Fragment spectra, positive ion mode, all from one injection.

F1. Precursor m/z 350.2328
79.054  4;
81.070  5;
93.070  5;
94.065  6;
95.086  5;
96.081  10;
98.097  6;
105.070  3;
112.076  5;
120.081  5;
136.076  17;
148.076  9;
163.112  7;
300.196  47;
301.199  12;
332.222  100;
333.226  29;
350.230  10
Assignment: Ion formula C20H32NO4+; adduct and structure open. Retention 286 s.
Fragment ions: m/z 350.230 C20H32NO4+ (precursor); m/z 332.222 C20H30NO3+ (H2O lost); m/z 300.196 C19H26NO2+ (CH6O2 lost); m/z 163.112 C11H15O+ (C9H17NO3 lost); m/z 148.076 C9H10NO+; m/z 136.076 C8H10NO+; m/z 120.081 C8H10N+; m/z 112.076 C6H10NO+; m/z 98.097 C6H12N+; m/z 96.081 C6H10N+; m/z 95.086 C7H11+; m/z 94.065 C6H8N+; m/z 93.070 C7H9+; m/z 81.070 C6H9+; m/z 79.054 C6H7+

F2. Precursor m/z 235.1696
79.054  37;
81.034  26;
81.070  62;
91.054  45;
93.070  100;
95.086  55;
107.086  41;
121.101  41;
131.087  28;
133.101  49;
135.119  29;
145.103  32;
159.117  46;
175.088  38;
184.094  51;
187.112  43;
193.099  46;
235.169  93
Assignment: Ion formula C15H23O2+; adduct and structure open. Retention 286 s.
Fragment ions: m/z 235.169 C15H23O2+ (precursor); m/z 187.112 C13H15O+ (C2H8O lost); m/z 159.117 C12H15+ (C3H8O2 lost); m/z 133.101 C10H13+ (C5H10O2 lost); m/z 107.086 C8H11+ (C7H12O2 lost); m/z 95.086 C7H11+ (C8H12O2 lost); m/z 93.070 C7H9+ (C8H14O2 lost); m/z 91.054 C7H7+ (C8H16O2 lost); m/z 81.070 C6H9+ (C9H14O2 lost); m/z 81.034 C5H5O+ (C10H18O lost); m/z 79.054 C6H7+ (C9H16O2 lost)

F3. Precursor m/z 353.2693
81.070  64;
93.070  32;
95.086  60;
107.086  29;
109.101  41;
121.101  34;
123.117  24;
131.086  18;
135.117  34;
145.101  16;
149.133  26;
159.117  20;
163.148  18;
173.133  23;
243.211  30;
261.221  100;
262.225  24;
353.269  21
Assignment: Ion formula C21H37O4+; adduct and structure open. Class: Fatty Acyls. Retention 287 s.
Fragment ions: m/z 353.269 C21H37O4+ (precursor); m/z 261.221 C18H29O+ (C3H8O3 lost); m/z 243.211 C18H27+ (C3H10O4 lost); m/z 173.133 C13H17+ (C8H20O4 lost); m/z 163.148 C12H19+ (C9H18O4 lost); m/z 159.117 C12H15+ (C9H22O4 lost); m/z 149.133 C11H17+; m/z 145.101 C11H13+; m/z 135.117 C10H15+; m/z 131.086 C10H11+; m/z 123.117 C9H15+; m/z 109.101 C8H13+; m/z 107.086 C8H11+; m/z 95.086 C7H11+; m/z 93.070 C7H9+; m/z 81.070 C6H9+

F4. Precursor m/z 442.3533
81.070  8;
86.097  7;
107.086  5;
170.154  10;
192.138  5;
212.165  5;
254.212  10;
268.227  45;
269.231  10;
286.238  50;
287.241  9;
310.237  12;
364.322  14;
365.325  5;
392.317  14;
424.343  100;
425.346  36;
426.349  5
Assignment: Likely formula C25H47NO5 ([M+H]+, ion C25H48NO5+). Retention 287 s.
Fragment ions: m/z 424.343 C25H46NO4+ (H2O lost); m/z 392.317 C24H42NO3+ (CH6O2 lost); m/z 364.322 C23H42NO2+ (C2H6O3 lost); m/z 310.237 C18H32NO3+ (C7H16O2 lost); m/z 286.238 C16H32NO3+ (C9H16O2 lost); m/z 268.227 C16H30NO2+ (C9H18O3 lost); m/z 254.212 C15H28NO2+ (C10H20O3 lost); m/z 212.165 C12H22NO2+; m/z 192.138 C12H18NO+; m/z 170.154 C10H20NO+; m/z 107.086 C8H11+; m/z 86.097 C5H12N+; m/z 81.070 C6H9+

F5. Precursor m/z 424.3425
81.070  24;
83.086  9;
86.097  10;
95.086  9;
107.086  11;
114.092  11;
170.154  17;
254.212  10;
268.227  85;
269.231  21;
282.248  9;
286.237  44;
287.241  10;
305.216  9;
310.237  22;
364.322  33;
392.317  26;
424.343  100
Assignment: Ion formula C25H46NO4+; adduct and structure open. Retention 288 s.
Fragment ions: m/z 424.343 C25H46NO4+ (precursor); m/z 392.317 C24H42NO3+ (CH4O lost); m/z 364.322 C23H42NO2+ (C2H4O2 lost); m/z 310.237 C18H32NO3+ (C7H14O lost); m/z 286.237 C16H32NO3+ (C9H14O lost); m/z 268.227 C16H30NO2+ (C9H16O2 lost); m/z 254.212 C15H28NO2+ (C10H18O2 lost); m/z 170.154 C10H20NO+; m/z 114.092 C6H12NO+; m/z 107.086 C8H11+; m/z 95.086 C7H11+; m/z 86.097 C5H12N+; m/z 83.086 C6H11+; m/z 81.070 C6H9+

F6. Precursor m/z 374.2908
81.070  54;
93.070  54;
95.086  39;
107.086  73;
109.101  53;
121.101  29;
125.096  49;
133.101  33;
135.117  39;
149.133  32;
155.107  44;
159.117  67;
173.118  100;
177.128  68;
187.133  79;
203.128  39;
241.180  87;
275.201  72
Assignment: Likely formula C20H36O5 ([M+NH4]+, ion C20H40NO5+). Retention 288 s.
Fragment ions: m/z 275.201 C18H27O2+ (C2H13NO3 lost); m/z 241.180 C14H25O3+ (C6H15NO2 lost); m/z 203.128 C10H19O4+ (C10H21NO lost); m/z 187.133 C10H19O3+ (C10H21NO2 lost); m/z 177.128 C12H17O+ (C8H23NO4 lost); m/z 173.118 C9H17O3+; m/z 159.117 C12H15+; m/z 155.107 C9H15O2+; m/z 149.133 C11H17+; m/z 135.117 C10H15+; m/z 133.101 C10H13+; m/z 125.096 C8H13O+; m/z 109.101 C8H13+; m/z 107.086 C8H11+; m/z 95.086 C7H11+; m/z 93.070 C7H9+; m/z 81.070 C6H9+

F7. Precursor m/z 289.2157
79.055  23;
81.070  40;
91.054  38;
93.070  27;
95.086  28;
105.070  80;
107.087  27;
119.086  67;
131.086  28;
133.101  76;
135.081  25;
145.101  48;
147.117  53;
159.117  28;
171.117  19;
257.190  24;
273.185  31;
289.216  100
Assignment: Ion formula C19H29O2+; adduct and structure open. Retention 289 s.
Fragment ions: m/z 289.216 C19H29O2+ (precursor); m/z 273.185 C18H25O2+ (CH4 lost); m/z 257.190 C18H25O+ (CH4O lost); m/z 171.117 C13H15+ (C6H14O2 lost); m/z 159.117 C12H15+ (C7H14O2 lost); m/z 147.117 C11H15+ (C8H14O2 lost); m/z 145.101 C11H13+ (C8H16O2 lost); m/z 135.081 C9H11O+ (C10H18O lost); m/z 133.101 C10H13+ (C9H16O2 lost); m/z 131.086 C10H11+ (C9H18O2 lost); m/z 119.086 C9H11+ (C10H18O2 lost); m/z 105.070 C8H9+ (C11H20O2 lost); m/z 95.086 C7H11+ (C12H18O2 lost); m/z 93.070 C7H9+ (C12H20O2 lost); m/z 91.054 C7H7+ (C12H22O2 lost); m/z 81.070 C6H9+; m/z 79.055 C6H7+

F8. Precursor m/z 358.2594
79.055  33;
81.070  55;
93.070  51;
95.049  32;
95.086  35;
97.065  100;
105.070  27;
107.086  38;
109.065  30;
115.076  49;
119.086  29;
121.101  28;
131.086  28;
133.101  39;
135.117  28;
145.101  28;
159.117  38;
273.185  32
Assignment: Likely formula C19H32O5 ([M+NH4]+, ion C19H36NO5+). Retention 289 s.
Fragment ions: m/z 273.185 C18H25O2+ (CH11NO3 lost); m/z 159.117 C12H15+ (C7H21NO5 lost); m/z 145.101 C11H13+; m/z 135.117 C10H15+; m/z 133.101 C10H13+; m/z 131.086 C10H11+; m/z 119.086 C9H11+; m/z 115.076 C6H11O2+; m/z 109.065 C7H9O+; m/z 107.086 C8H11+; m/z 105.070 C8H9+; m/z 97.065 C6H9O+; m/z 95.086 C7H11+; m/z 95.049 C6H7O+; m/z 93.070 C7H9+; m/z 81.070 C6H9+; m/z 79.055 C6H7+

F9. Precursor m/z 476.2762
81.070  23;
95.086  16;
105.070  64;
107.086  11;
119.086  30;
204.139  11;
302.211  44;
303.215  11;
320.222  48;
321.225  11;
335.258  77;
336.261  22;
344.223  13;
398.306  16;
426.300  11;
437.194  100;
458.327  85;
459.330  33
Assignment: Level 3: LPE 18:3 | C23H42NO7P | [M+H]+. Retention 290 s.
Fragment ions: m/z 344.223 C21H30NO3+ (C2H13O4P lost); m/z 335.258 C21H35O3+ (C2H8NO4P lost); m/z 320.222 C19H30NO3+ (C4H13O4P lost); m/z 204.139 C13H18NO+; m/z 119.086 C9H11+; m/z 107.086 C8H11+; m/z 105.070 C8H9+; m/z 95.086 C7H11+; m/z 81.070 C6H9+

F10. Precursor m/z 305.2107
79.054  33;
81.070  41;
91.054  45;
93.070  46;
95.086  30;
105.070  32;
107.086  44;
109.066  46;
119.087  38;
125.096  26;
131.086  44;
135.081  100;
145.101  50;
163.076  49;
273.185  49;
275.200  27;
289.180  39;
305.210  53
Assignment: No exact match. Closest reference: FA 18:3;O2 ([M+H-H2O]+ 293.2111), shifted by +12.0000 (+C). That gives C19H29O3+. The formula is firmer than the structure. Retention 296 s.
Fragment ions: m/z 305.210 C19H29O3+ (precursor); m/z 275.200 C18H27O2+ (CH2O lost); m/z 145.101 C11H13+ (C8H16O3 lost); m/z 135.081 C9H11O+ (C10H18O2 lost); m/z 131.086 C10H11+ (C9H18O3 lost); m/z 125.096 C8H13O+ (C11H16O2 lost); m/z 107.086 C8H11+ (C11H18O3 lost); m/z 105.070 C8H9+; m/z 95.086 C7H11+; m/z 93.070 C7H9+; m/z 91.054 C7H7+; m/z 81.070 C6H9+; m/z 79.054 C6H7+

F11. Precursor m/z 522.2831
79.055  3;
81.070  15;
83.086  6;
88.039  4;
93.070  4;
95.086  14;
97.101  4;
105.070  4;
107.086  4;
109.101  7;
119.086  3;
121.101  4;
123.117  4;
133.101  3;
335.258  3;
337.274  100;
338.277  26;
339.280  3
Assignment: Ion formula C24H45NO9P+; adduct and structure open. Retention 296 s.
Fragment ions: m/z 337.274 C21H37O3+ (C3H8NO6P lost); m/z 123.117 C9H15+; m/z 109.101 C8H13+; m/z 105.070 C8H9+; m/z 95.086 C7H11+; m/z 93.070 C7H9+; m/z 83.086 C6H11+; m/z 81.070 C6H9+

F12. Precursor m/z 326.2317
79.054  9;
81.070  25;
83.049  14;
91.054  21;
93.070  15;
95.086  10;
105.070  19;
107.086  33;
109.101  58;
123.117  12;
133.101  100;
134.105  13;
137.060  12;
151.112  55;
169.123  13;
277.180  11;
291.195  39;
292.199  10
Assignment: Likely formula C18H28O4 ([M+NH4]+, ion C18H32NO4+). Retention 300 s.
Fragment ions: m/z 291.195 C18H27O3+ (H2O + NH3 lost); m/z 277.180 C17H25O3+ (CH7NO lost); m/z 169.123 C10H17O2+ (C8H15NO2 lost); m/z 151.112 C10H15O+ (C8H17NO3 lost); m/z 137.060 C8H9O2+ (C10H23NO2 lost); m/z 133.101 C10H13+ (C8H19NO4 lost); m/z 123.117 C9H15+; m/z 109.101 C8H13+; m/z 107.086 C8H11+; m/z 105.070 C8H9+; m/z 95.086 C7H11+; m/z 93.070 C7H9+; m/z 91.054 C7H7+; m/z 83.049 C5H7O+; m/z 81.070 C6H9+; m/z 79.054 C6H7+

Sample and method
Organism: Zea mays with Bacillus subtilis
Mass spectrometer: Q-Exactive
Preparation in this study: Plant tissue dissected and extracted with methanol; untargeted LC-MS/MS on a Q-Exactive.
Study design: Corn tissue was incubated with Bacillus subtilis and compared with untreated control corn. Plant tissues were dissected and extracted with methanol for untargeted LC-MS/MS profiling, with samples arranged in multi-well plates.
Treatment: Bacillus subtilis inoculation
Material: corn plant tissue
Extract: methanol
Study: Corn-Bacillus Interaction V
